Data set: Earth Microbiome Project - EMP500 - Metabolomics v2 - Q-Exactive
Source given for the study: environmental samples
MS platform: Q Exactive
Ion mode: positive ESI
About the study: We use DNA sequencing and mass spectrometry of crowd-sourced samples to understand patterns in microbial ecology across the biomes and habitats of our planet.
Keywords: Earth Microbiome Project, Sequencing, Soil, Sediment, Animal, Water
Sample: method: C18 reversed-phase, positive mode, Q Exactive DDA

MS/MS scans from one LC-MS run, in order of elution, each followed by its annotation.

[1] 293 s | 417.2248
High [>25%]: 219.0990 [C11H16NaO3+], 385.1979 [C21H30NaO5+], 417.2255 [C22H34NaO6+ (precursor)]
Mid [5-25%]: 156.0684, 251.1252 [C12H20NaO4+], 357.2044 [C20H30NaO4+]
Low [<5%]: 58.9834
ID: Composition C22H34NaO6+; not identified further. Estimated probability 0.92.

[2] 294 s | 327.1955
High [>25%]: 327.1953 [C21H27O3+ (precursor)]
Mid [5-25%]: 95.0855 [C7H11+], 105.0702 [C8H9+], 107.0855 [C8H11+], 119.0854 [C9H11+], 131.0853 [C10H11+], 161.0960 [C11H13O+], 199.1477 [C15H19+], 211.1114 [C15H15O+], 309.1856 [C21H25O2+]
ID: Composition C21H27O3+; not identified further. Estimated probability 1.00.

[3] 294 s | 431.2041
High [>25%]: 431.2043 [C22H32NaO7+ (precursor)]
Mid [5-25%]: 235.0939 [C11H16NaO4+], 249.1099 [C12H18NaO4+]
Low [<5%]: 62.9206, 90.9768, 135.0804 [C9H11O+], 136.0845, 179.1913, 219.0996 [C11H16NaO3+], 413.1966
ID: Likely formula C22H32O7 ([M+Na]+, ion C22H32NaO7+). Estimated probability 0.96.

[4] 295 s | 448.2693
High [>25%]: 430.2586 [C25H36NO5+], 448.2690 [C25H38NO6+ (precursor)]
Mid [5-25%]: 81.0336 [C5H5O+], 107.0492 [C7H7O+], 132.0655 [C5H10NO3+], 135.0804 [C9H11O+], 174.0752 [C7H12NO4+], 182.0814 [C9H12NO3+], 402.2637 [C24H36NO4+], 412.2470 [C25H34NO4+]
ID: Composition C25H38NO6+; not identified further. Estimated probability 1.00.

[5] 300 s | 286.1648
High [>25%]: 286.1647 [C14H24NO5+ (precursor)]
Mid [5-25%]: 132.0656 [C5H10NO3+], 162.0759 [C6H12NO4+], 174.0768 [C7H12NO4+], 182.1177 [C10H16NO2+], 240.1602 [C13H22NO3+], 250.1432 [C14H20NO3+], 268.1542 [C14H22NO4+]
Low [<5%]: 57.0340 [C3H5O+], 164.1068 [C10H14NO+]
ID: Composition C14H24NO5+; not identified further. Estimated probability 0.97.

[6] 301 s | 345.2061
High [>25%]: 81.0700 [C6H9+], 93.0699 [C7H9+], 95.0491 [C6H7O+], 95.0856 [C7H11+], 105.0699 [C8H9+], 107.0855 [C8H11+], 123.0803 [C8H11O+], 135.0805 [C9H11O+], 327.1951 [C21H27O3+], 345.2055 [C21H29O4+ (precursor)]
ID: Composition C21H29O4+; not identified further. Estimated probability 1.00.

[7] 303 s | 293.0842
High [>25%]: 156.9954 [C6H5O3S+ (piece *S(=O)(=O)c1ccc(O)cc1)], 293.0839 [C15H17O4S+ (precursor)]
Mid [5-25%]: 109.0282 [C6H5O2+], 111.0441 [C6H7O2+], 121.0396, 151.1119, 251.0368 [C12H11O4S+]
Low [<5%]: 94.0409, 135.9707, 199.0405
ID: Best structure, with high confidence: 4-((4-Isopropoxyphenyl)sulfonyl)phenol, CC(C)Oc1ccc(S(=O)(=O)c2ccc(O)cc2)cc1 (C15H16O4S, [M+H]+). Class: Benzene and substituted derivatives. Estimated probability 0.90.
Candidates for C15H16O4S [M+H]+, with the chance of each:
4-((4-Isopropoxyphenyl)sulfonyl)phenol, CC(C)Oc1ccc(S(=O)(=O)c2ccc(O)cc2)cc1, p=0.90
something else, p=0.10

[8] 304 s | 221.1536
High [>25%]: 81.0336 [C5H5O+], 95.0491 [C6H7O+], 121.1011, 145.1011 [C11H13+], 163.1117 [C11H15O+], 185.1323 [C14H17+], 203.1429 [C14H19O+], 221.1535 [C14H21O2+ (precursor)]
Mid [5-25%]: 85.0648 [C5H9O+], 147.0804 [C10H11O+]
ID: Composition C14H21O2+; not identified further. Estimated probability 1.00.
